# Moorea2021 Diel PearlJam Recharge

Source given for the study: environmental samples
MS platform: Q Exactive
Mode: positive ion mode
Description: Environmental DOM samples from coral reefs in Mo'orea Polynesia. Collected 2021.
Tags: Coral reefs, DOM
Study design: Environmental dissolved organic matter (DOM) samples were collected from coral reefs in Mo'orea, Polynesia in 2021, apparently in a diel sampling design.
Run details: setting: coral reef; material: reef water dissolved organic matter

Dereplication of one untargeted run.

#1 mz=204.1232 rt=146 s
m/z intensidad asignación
81.0701 33 C6H9+ (C3H9NO4 lost)
88.0758 7
95.0857 6 C7H11+ (C2H7NO4 lost)
97.0649 9 C6H9O+ (C3H9NO3 lost)
99.0805 20 C6H11O+ (C3H7NO3 lost)
109.0649 30 C7H9O+ (C2H9NO3 lost)
111.0678 6
123.0806 18 C8H11O+ (CH7NO3 lost)
126.0915 61
127.0755 25 C7H11O2+ (C2H7NO2 lost)
129.0912 15 C7H13O2+ (C2H5NO2 lost)
141.0911 100 C8H13O2+ (CH5NO2 lost)
151.0756 19 C9H11O2+ (2 H2O + NH3 lost)
154.0865 54 C8H12NO2+ (CH6O2 lost)
158.1176 10 C8H16NO2+ (CH2O2 lost)
169.0862 83 C9H13O3+ (H2O + NH3 lost)
187.0968 35 C9H15O4+ (NH3 lost)
204.1230 28 C9H18NO4+ precursor
-> The ion is C9H18NO4+.

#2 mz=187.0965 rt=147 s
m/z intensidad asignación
79.0545 6 C6H7+ (C3H8O4 lost)
81.0701 54 C6H9+ (C3H6O4 lost)
85.0650 5 C5H9O+ (C4H6O3 lost)
95.0856 18 C7H11+ (C2H4O4 lost)
97.0649 9 C6H9O+ (C3H6O3 lost)
99.0443 6 C5H7O2+ (C4H8O2 lost)
99.0806 47 C6H11O+ (C3H4O3 lost)
109.0649 38 C7H9O+ (C2H6O3 lost)
111.0441 6 C6H7O2+ (C3H8O2 lost)
114.0915 15
123.0805 31 C8H11O+ (CH2O2 + H2O lost)
127.0754 31 C7H11O2+ (C2H4O2 lost)
128.9507 4
129.0547 4 C6H9O3+ (C3H6O lost)
141.0911 100 C8H13O2+ (CH2O2 lost)
151.0757 14 C9H11O2+ (2 H2O lost)
163.9404 7
169.0862 28 C9H13O3+ (H2O lost)
-> C9H15O4+; most likely C9H14O4 as [M+H]+. No structure assigned.

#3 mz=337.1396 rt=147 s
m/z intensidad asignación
110.0602 3 C6H8NO+
138.0546 2 C7H8NO2+ (C9H13NO4 lost)
182.0822 3 C9H12NO3+ (C7H9NO3 lost)
192.0653 6 C10H10NO3+ (C6H11NO3 lost)
246.1336 3
273.1221 5
275.1408 6
277.1193 3 C14H17N2O4+ (C2H4O2 lost)
291.0978 3 C14H15N2O5+ (C2H6O lost)
291.1339 5 C15H19N2O4+ (CH2O2 lost)
292.1165 2
293.1503 4 C15H21N2O4+ (CO2 lost)
301.1188 13 C16H17N2O4+ (2 H2O lost)
302.1036 2
319.0918 8
319.1287 33 C16H19N2O5+ (H2O lost)
320.1173 5
337.1393 100 C16H21N2O6+ precursor
-> C16H21N2O6+; most likely C16H20N2O6 as [M+H]+. No structure assigned.

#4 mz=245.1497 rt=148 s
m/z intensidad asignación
96.0809 1
97.0648 1
99.0443 1
100.0758 100 C5H10NO+ (C6H11NO3 lost)
100.1122 1
101.0599 3
111.0442 4 C6H7O2+ (C5H14N2O2 lost)
114.0915 11 C6H12NO+ (C5H9NO3 lost)
118.0866 2
128.0707 10 C6H10NO2+ (C5H11NO2 lost)
164.1072 2
182.1178 1
192.1020 5 C11H14NO2+ (2 H2O + NH3 lost)
200.1281 7 C10H18NO3+ (CH3NO lost)
210.1126 5 C11H16NO3+ (H2O + NH3 lost)
227.1394 4 C11H19N2O3+ (H2O lost)
228.1233 12 C11H18NO4+ (NH3 lost)
245.1504 6 C11H21N2O4+ precursor
-> The ion is C11H21N2O4+.

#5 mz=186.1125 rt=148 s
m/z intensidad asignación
81.0701 2
83.0858 2
85.0650 10 C5H9O+ (C4H7NO2 lost)
88.0758 15 C4H10NO+ (C5H6O2 lost)
93.0700 7 C7H9+ (C2H7NO3 lost)
95.0492 3
97.0649 6 C6H9O+ (C3H7NO2 lost)
99.0441 20 C5H7O2+ (C4H9NO lost)
109.0650 3
111.0805 59 C7H11O+ (C2H5NO2 lost)
112.0757 2
113.0597 7 C6H9O2+ (C3H7NO lost)
124.0760 2
126.0915 7 C7H12NO+ (C2H4O2 lost)
137.0598 19 C8H9O2+ (CH7NO lost)
155.0704 15 C8H11O3+ (CH5N lost)
168.1021 100 C9H14NO2+ (H2O lost)
186.1126 93 C9H16NO3+ precursor
-> The ion is C9H16NO3+.

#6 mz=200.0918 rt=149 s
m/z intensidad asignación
95.0493 3
99.0442 100 C5H7O2+ (C4H7NO2 lost)
123.0441 8 C7H7O2+ (C2H7NO2 lost)
128.9509 2
140.0707 12 C7H10NO2+ (C2H4O2 lost)
141.0547 34 C7H9O3+ (C2H5NO lost)
158.0813 1
-> The ion is C9H14NO4+.

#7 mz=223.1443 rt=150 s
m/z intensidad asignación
89.0598 3
99.0442 100 C5H7O2+ (C7H12N2 lost)
117.0548 5
120.0809 54 C8H10N+ (C4H9NO2 lost)
135.0916 3
147.0913 3
148.0997 1
149.0236 6
149.0598 2
150.1154 2
163.0371 1
164.0403 4
166.0865 31 C9H12NO2+ (C3H7N lost)
177.0545 2
177.1024 11 C10H13N2O+ (C2H6O lost)
205.1086 4
205.1339 33 C12H17N2O+ (H2O lost)
223.1442 93 C12H19N2O2+ precursor
-> The ion is C12H19N2O2+.

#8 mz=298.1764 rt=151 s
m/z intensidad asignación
151.0867 2
161.0709 6 C9H9N2O+ (C5H15NO3 lost)
193.0974 23 C10H13N2O2+ (C4H11NO2 lost)
200.1289 7 C10H18NO3+ (C4H6N2O lost)
203.0817 29 C11H11N2O2+ (C3H13NO2 lost)
208.0975 3
211.1074 6 C10H15N2O3+ (C4H9NO lost)
224.1290 5 C12H18NO3+ (C2H6N2O lost)
234.1125 3
235.1081 100 C12H15N2O3+ (C2H9NO lost)
236.0920 3
252.0878 2
253.1178 10 C12H17N2O4+ (C2H7N lost)
262.1083 4
280.0826 5
280.1194 7
280.1917 4
281.1120 4
-> Ion formula probably C14H24N3O4+.

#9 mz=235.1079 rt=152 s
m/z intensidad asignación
81.0701 2
87.0443 8 C4H7O2+ (C8H8N2O lost)
88.0473 3
111.0441 5 C6H7O2+ (C6H8N2O lost)
136.0635 5
151.0863 12 C8H11N2O+ (C4H4O2 lost)
152.0706 5 C8H10NO2+ (C4H5NO lost)
155.0699 3
161.0711 73 C9H9N2O+ (C3H6O2 lost)
176.1069 6 C11H14NO+ (CHNO2 lost)
178.0735 2
193.0975 3
203.0817 100 C11H11N2O2+ (CH4O lost)
217.0977 12 C12H13N2O2+ (H2O lost)
217.1337 8
218.1120 9
222.1126 3
235.1080 75 C12H15N2O3+ precursor
-> The ion is C12H15N2O3+.

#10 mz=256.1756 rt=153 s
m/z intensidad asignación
87.0443 1
89.0599 100 C4H9O2+ (C6H17NO4 lost)
107.0705 2
133.0860 74 C6H13O3+ (C4H13NO3 lost)
151.0966 7 C6H15O4+ (C4H11NO2 lost)
177.1123 10 C8H17O4+ (C2H9NO2 lost)
195.1229 5 C8H19O5+ (C2H7NO lost)
239.1492 90 C10H23O6+ (NH3 lost)
-> pentaethylene glycol, OCCOCCOCCOCCOCCO; C10H22O6, [M+NH4]+. No standard was run.
Ranked candidates for C10H22O6 [M+NH4]+: 0.91 pentaethylene glycol, OCCOCCOCCOCCOCCO | 0.09 none of these

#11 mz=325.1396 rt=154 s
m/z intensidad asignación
124.0758 5 C7H10NO+
136.0755 5 C8H10NO+ (C7H11NO5 lost)
173.0958 6 C12H13O+ (C3H8N2O5 lost)
218.1181 8 C13H16NO2+ (C2H5NO4 lost)
234.1124 8 C13H16NO3+ (C2H5NO3 lost)
244.0973 5 C14H14NO3+ (CH7NO3 lost)
247.1080 6 C13H15N2O3+ (C2H6O3 lost)
261.1227 7 C14H17N2O3+ (CH2O2 + H2O lost)
262.1075 15 C14H16NO4+ (CH5NO2 lost)
279.1345 19 C14H19N2O4+ (CH2O2 lost)
280.1205 9
289.1181 14 C15H17N2O4+ (2 H2O lost)
290.1030 11 C15H16NO5+ (H2O + NH3 lost)
307.0924 9
307.1289 54 C15H19N2O5+ (H2O lost)
307.1662 8
308.1119 18
325.1399 100 C15H21N2O6+ precursor
-> The ion is C15H21N2O6+.

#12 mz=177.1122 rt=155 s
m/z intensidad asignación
87.0443 3
88.9687 3
89.0599 100 C4H9O2+ (C4H8O2 lost)
90.9479 1
93.0697 1
101.0601 1
107.0705 2
107.9507 2
128.9509 13
131.0858 2
133.0861 13 C6H13O3+ (C2H4O lost)
135.9451 4
146.9614 7
149.0234 12
153.9565 2
158.9617 1
159.0806 1
177.1129 40 C8H17O4+ precursor
-> The ion is C8H17O4+.

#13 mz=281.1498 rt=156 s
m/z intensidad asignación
98.0602 2 C5H8NO+ (C9H13NO3 lost)
110.0601 2 C6H8NO+ (C8H13NO3 lost)
124.0759 7 C7H10NO+ (C7H11NO3 lost)
126.0915 2 C7H12NO+ (C7H9NO3 lost)
140.0707 3 C7H10NO2+ (C7H11NO2 lost)
175.1116 2 C12H15O+ (C2H6N2O3 lost)
192.1024 3 C11H14NO2+ (C3H7NO2 lost)
217.1346 2 C13H17N2O+ (CH2O2 + H2O lost)
218.1178 3 C13H16NO2+ (CH5NO2 lost)
235.1076 3 C12H15N2O3+ (C2H6O lost)
235.1452 3 C13H19N2O2+ (CH2O2 lost)
236.0916 2 C12H14NO4+ (C2H7N lost)
245.1289 16 C14H17N2O2+ (2 H2O lost)
263.1037 11
263.1391 27 C14H19N2O3+ (H2O lost)
264.0874 3
264.1210 5
281.1502 100 C14H21N2O4+ precursor
-> The ion is C14H21N2O4+.

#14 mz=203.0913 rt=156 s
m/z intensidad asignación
83.0493 34 C5H7O+ (C4H8O4 lost)
95.0857 1
101.0598 78 C5H9O2+ (C4H6O3 lost)
111.0442 100 C6H7O2+ (C3H8O3 lost)
123.0805 6 C8H11O+ (CH4O4 lost)
129.0547 76 C6H9O3+ (C3H6O2 lost)
139.0754 4
147.0653 22 C6H11O4+ (C3H4O lost)
157.0863 5 C8H13O3+ (CH2O2 lost)
167.0704 2
185.0824 2
203.0916 59 C9H15O5+ precursor
-> The ion is C9H15O5+.

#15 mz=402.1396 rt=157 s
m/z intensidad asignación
257.0805 27 C15H13O4+ (C2H11NO6 lost)
259.0965 17 C15H15O4+ (C2H9NO6 lost)
275.0915 35 C15H15O5+ (C2H9NO5 lost)
285.1116 18
293.1017 17 C15H17O6+ (C2H7NO4 lost)
303.0863 41 C16H15O6+ (CH9NO4 lost)
303.1224 21
321.0972 63 C16H17O7+ (CH7NO3 lost)
321.1338 25
331.0804 21
331.1182 26
339.1079 35 C16H19O8+ (CH5NO2 lost)
349.0918 55 C17H17O8+ (2 H2O + NH3 lost)
349.1290 34
367.1028 100 C17H19O9+ (H2O + NH3 lost)
367.1396 24
384.1299 14 C17H22NO9+ (H2O lost)
385.1102 42
-> The ion is C17H24NO10+.

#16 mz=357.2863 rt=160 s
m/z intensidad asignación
96.0810 5 C6H10N+
100.1122 18 C6H14N+
111.0442 2 C6H7O2+
114.0915 33 C6H12NO+
131.1180 6 C6H15N2O+
209.1652 10 C12H21N2O+ (C6H16N2O2 lost)
224.1281 2
227.1757 20 C12H23N2O2+ (C6H14N2O lost)
241.1546 3 C12H21N2O3+ (C6H16N2 lost)
244.2020 12 C12H26N3O2+ (C6H11NO lost)
312.1086 2
322.0938 3
322.2485 4 C18H32N3O2+ (H2O + NH3 lost)
339.1169 2
339.2748 3 C18H35N4O2+ (H2O lost)
340.1048 4
340.2603 8 C18H34N3O3+ (NH3 lost)
357.2864 100 C18H37N4O3+ precursor
-> C18H37N4O3+; most likely C18H36N4O3 as [M+H]+. No structure assigned.

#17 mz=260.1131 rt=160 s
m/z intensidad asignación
82.0653 5 C5H8N+ (C6H10O6 lost)
95.0491 6 C6H7O+ (C5H11NO5 lost)
97.0649 5 C6H9O+ (C5H9NO5 lost)
122.0603 5 C7H8NO+ (C4H10O5 lost)
124.0391 9 C6H6NO2+ (C5H12O4 lost)
126.0549 13 C6H8NO2+ (C5H10O4 lost)
127.0755 13 C7H11O2+ (C4H7NO4 lost)
129.0545 16 C6H9O3+ (C5H9NO3 lost)
140.0706 5 C7H10NO2+ (C4H8O4 lost)
154.0860 6 C8H12NO2+ (C3H6O4 lost)
168.0655 8 C8H10NO3+ (C3H8O3 lost)
182.0813 5 C9H12NO3+ (C2H6O3 lost)
184.0602 12 C8H10NO4+ (C3H8O2 lost)
186.0761 4 C8H12NO4+ (C3H6O2 lost)
200.0919 13 C9H14NO4+ (C2H4O2 lost)
218.1025 100 C9H16NO5+ (C2H2O lost)
225.0749 4
243.0861 6 C11H15O6+ (NH3 lost)
-> The ion is C11H18NO6+.

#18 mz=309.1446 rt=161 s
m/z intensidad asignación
95.0492 4 C6H7O+
97.0649 4 C6H9O+
124.0759 6 C7H10NO+ (C8H11NO4 lost)
157.1017 6 C12H13+ (C3H8N2O5 lost)
174.0919 3 C11H12NO+ (C4H9NO4 lost)
219.1133 4 C12H15N2O2+ (C3H6O3 lost)
223.1079 5 C11H15N2O3+ (C4H6O2 lost)
246.1126 5 C14H16NO3+ (CH5NO2 lost)
247.1445 9 C14H19N2O2+ (CH2O3 lost)
263.1031 5 C13H15N2O4+ (C2H6O lost)
263.1389 6 C14H19N2O3+ (CH2O2 lost)
265.1557 4 C14H21N2O3+ (CO2 lost)
273.1235 10 C15H17N2O3+ (2 H2O lost)
274.1072 5 C15H16NO4+ (H2O + NH3 lost)
291.0976 16
291.1341 35 C15H19N2O4+ (H2O lost)
292.1204 7
309.1450 100 C15H21N2O5+ precursor
-> The ion is C15H21N2O5+.

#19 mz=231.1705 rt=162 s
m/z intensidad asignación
82.0653 2
86.0966 9 C5H12N+ (C6H11NO3 lost)
100.0758 16 C5H10NO+ (C6H13NO2 lost)
104.1070 5 C5H14NO+ (C6H9NO2 lost)
111.0442 17 C6H7O2+ (C5H16N2O lost)
112.0758 4 C6H10NO+ (C5H13NO2 lost)
128.0707 48 C6H10NO2+ (C5H13NO lost)
129.0548 1
140.0707 8
168.1385 21 C10H18NO+ (CH5NO2 lost)
186.1490 5 C10H20NO2+ (CH3NO lost)
196.1333 100 C11H18NO2+ (H2O + NH3 lost)
202.1227 2
213.0657 1
213.1599 14 C11H21N2O2+ (H2O lost)
214.1440 51 C11H20NO3+ (NH3 lost)
231.1706 14 C11H23N2O3+ precursor
-> C11H23N2O3+; most likely C11H22N2O3 as [M+H]+. No structure assigned. Likely class: Fatty Acyls.
Ranked candidates for C11H22N2O3 [M+H]+: 0.14 NC(=O)CCCCC(=O)NCCCCCO (in silico) | 0.86 none of these

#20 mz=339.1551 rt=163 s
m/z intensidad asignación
114.0913 6 C6H12NO+
232.0958 3
245.1287 12 C14H17N2O2+ (C2H6O4 lost)
261.1234 4 C14H17N2O3+ (C2H6O3 lost)
277.1199 3
277.1545 3 C15H21N2O3+ (CH2O3 lost)
289.1183 14 C15H17N2O4+ (CH6O2 lost)
293.1114 5
293.1505 4 C15H21N2O4+ (CH2O2 lost)
303.0975 5
303.1336 8 C16H19N2O4+ (2 H2O lost)
304.1177 3 C16H18NO5+ (H2O + NH3 lost)
307.1292 28 C15H19N2O5+ (CH4O lost)
321.1072 16
321.1448 37 C16H21N2O5+ (H2O lost)
322.0938 3
322.1349 11
339.1555 100 C16H23N2O6+ precursor
-> The ion is C16H23N2O6+.
Ranked candidates for C16H22N2O6 [M+H]+: 0.13 Pyriferine b, C=C1CCC(OC)C(=O)C1=C(O)C1(C)NC(=O)CCC(N)C(=O)O1 | 0.87 none of these

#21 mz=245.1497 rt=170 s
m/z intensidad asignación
82.0653 1
83.0496 1
86.0602 64 C4H8NO+ (C7H13NO3 lost)
100.0758 12 C5H10NO+ (C6H11NO3 lost)
101.0598 26 C5H9O2+ (C6H12N2O2 lost)
111.0442 9 C6H7O2+ (C5H14N2O2 lost)
114.0915 3
118.0863 6 C5H12NO2+ (C6H9NO2 lost)
128.0706 17 C6H10NO2+ (C5H11NO2 lost)
150.0915 46 C9H12NO+ (C2H9NO3 lost)
152.1071 16 C9H14NO+ (C2H7NO3 lost)
168.1021 2
178.0864 100 C10H12NO2+ (CH9NO2 lost)
196.0969 30 C10H14NO3+ (CH7NO lost)
200.1281 14 C10H18NO3+ (CH3NO lost)
213.1240 1
228.1232 69 C11H18NO4+ (NH3 lost)
245.1512 11 C11H21N2O4+ precursor
-> The ion is C11H21N2O4+.

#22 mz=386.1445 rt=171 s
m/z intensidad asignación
114.0913 27
141.0546 16 C7H9O3+
215.1072 17 C14H15O2+ (C3H9NO7 lost)
243.1017 24 C15H15O3+ (C2H9NO6 lost)
259.0964 27 C15H15O4+ (C2H9NO5 lost)
287.0916 45 C16H15O5+ (CH9NO4 lost)
287.1275 22
305.1023 62 C16H17O6+ (CH7NO3 lost)
305.1394 19
315.1227 27
323.1138 31 C16H19O7+ (CH5NO2 lost)
333.0973 54 C17H17O7+ (2 H2O + NH3 lost)
333.1340 41
350.0882 17
351.0708 17
351.1088 100 C17H19O8+ (H2O + NH3 lost)
351.1442 24
369.1185 60 C17H21O9+ (NH3 lost)
-> The ion is C17H24NO9+.

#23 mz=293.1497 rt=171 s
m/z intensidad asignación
95.0492 2 C6H7O+ (C9H14N2O3 lost)
122.0603 2 C7H8NO+ (C8H13NO3 lost)
122.0713 3
123.0790 3
136.0759 3 C8H10NO+ (C7H11NO3 lost)
150.0913 2 C9H12NO+ (C6H9NO3 lost)
230.9465 2
233.0919 2 C12H13N2O3+ (C3H8O lost)
233.1293 2 C13H17N2O2+ (C2H4O2 lost)
247.1083 8 C13H15N2O3+ (C2H6O lost)
247.1447 3 C14H19N2O2+ (CH2O2 lost)
248.9566 5
263.1393 4 C14H19N2O3+ (CH2O lost)
274.9359 3
275.1035 7
275.1399 31 C15H19N2O3+ (H2O lost)
276.1232 3 C15H18NO4+ (NH3 lost)
293.1509 100 C15H21N2O4+ precursor
-> The ion is C15H21N2O4+.

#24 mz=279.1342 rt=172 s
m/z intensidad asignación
124.0756 3 C7H10NO+ (C7H9NO3 lost)
145.1011 2 C11H13+ (C3H6N2O4 lost)
149.0235 4 C8H5O3+ (C6H14N2O lost)
173.0959 2 C12H13O+ (C2H6N2O3 lost)
176.1069 2 C11H14NO+ (C3H5NO3 lost)
215.1174 2 C13H15N2O+ (CH2O2 + H2O lost)
216.1016 4 C13H14NO2+ (CH5NO2 lost)
219.1134 4 C12H15N2O2+ (C2H4O2 lost)
233.1297 8
234.1123 3 C13H16NO3+ (CH3NO lost)
235.1468 2
243.1133 10 C14H15N2O2+ (2 H2O lost)
244.0969 4 C14H14NO3+ (H2O + NH3 lost)
261.0922 2
261.1237 46 C14H17N2O3+ (H2O lost)
261.1561 2
262.1072 5 C14H16NO4+ (NH3 lost)
279.1345 100 C14H19N2O4+ precursor
-> The ion is C14H19N2O4+.

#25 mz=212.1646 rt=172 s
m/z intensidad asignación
81.0701 1 C6H9+ (C6H13NO2 lost)
84.0810 12 C5H10N+ (C7H12O2 lost)
87.0441 1 C4H7O2+ (C8H15N lost)
95.0856 1 C7H11+ (C5H11NO2 lost)
98.0601 1 C5H8NO+ (C7H14O lost)
124.0756 2 C7H10NO+ (C5H12O lost)
138.0911 1 C8H12NO+ (C4H10O lost)
141.1388 1
150.0637 1
152.0707 2
166.0863 2
166.1586 1 C11H20N+ (CH2O2 lost)
184.0966 1
194.0816 5
194.1179 4
194.1532 4 C12H20NO+ (H2O lost)
195.0655 2
212.1644 100 C12H22NO2+ precursor
-> The ion is C12H22NO2+.

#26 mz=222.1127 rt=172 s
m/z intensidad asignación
99.0439 4 C5H7O2+ (C7H9NO lost)
111.0440 3 C6H7O2+ (C6H9NO lost)
115.0753 2 C6H11O2+ (C6H5NO lost)
119.0492 4 C8H7O+ (C4H9NO2 lost)
148.0755 2
149.0233 4 C8H5O3+ (C4H11N lost)
161.0841 6 C10H11NO+•
162.0914 4 C10H12NO+ (C2H4O2 lost)
176.0706 2 C10H10NO2+ (C2H6O lost)
176.1071 23 C11H14NO+ (CH2O2 lost)
178.0859 7 C10H12NO2+ (C2H4O lost)
178.1224 2 C11H16NO+ (CO2 lost)
191.0813 4
194.1168 2 C11H16NO2+ (CO lost)
204.0669 6
204.1019 55 C12H14NO2+ (H2O lost)
204.1388 3
222.1124 100 C12H16NO3+ precursor
-> C12H16NO3+; most likely C12H15NO3 as [M+H]+. No structure assigned.

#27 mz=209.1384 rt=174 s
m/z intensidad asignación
89.0599 60 C4H9O2+ (C5H12O3 lost)
103.0755 100 C5H11O2+ (C4H10O3 lost)
121.0861 2
133.0860 22 C6H13O3+ (C3H8O2 lost)
147.1016 6 C7H15O3+ (C2H6O2 lost)
165.1126 2
177.1129 1
209.1399 8 C9H21O5+ precursor
-> The ion is C9H21O5+.

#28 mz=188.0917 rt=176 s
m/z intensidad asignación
82.0289 2
96.0444 13 C5H6NO+ (C3H8O3 lost)
100.0393 23 C4H6NO2+ (C4H8O2 lost)
100.0757 9 C5H10NO+ (C3H4O3 lost)
102.0914 11 C5H12NO+ (C3H2O3 lost)
114.0550 13 C5H8NO2+ (C3H6O2 lost)
124.0395 1
128.0706 8 C6H10NO2+ (C2H4O2 lost)
142.0500 25 C6H8NO3+ (C2H6O lost)
142.0863 100 C7H12NO2+ (CH2O2 lost)
146.0812 48 C6H12NO3+ (C2H2O lost)
170.0813 23 C8H12NO3+ (H2O lost)
188.0919 11 C8H14NO4+ precursor
-> C8H14NO4+; most likely C8H13NO4 as [M+H]+. No structure assigned.

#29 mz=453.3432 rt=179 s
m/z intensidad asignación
100.1121 35 C6H14N+
209.1649 22 C12H21N2O+
227.1756 100 C12H23N2O2+
-> The ion is C24H45N4O4+.
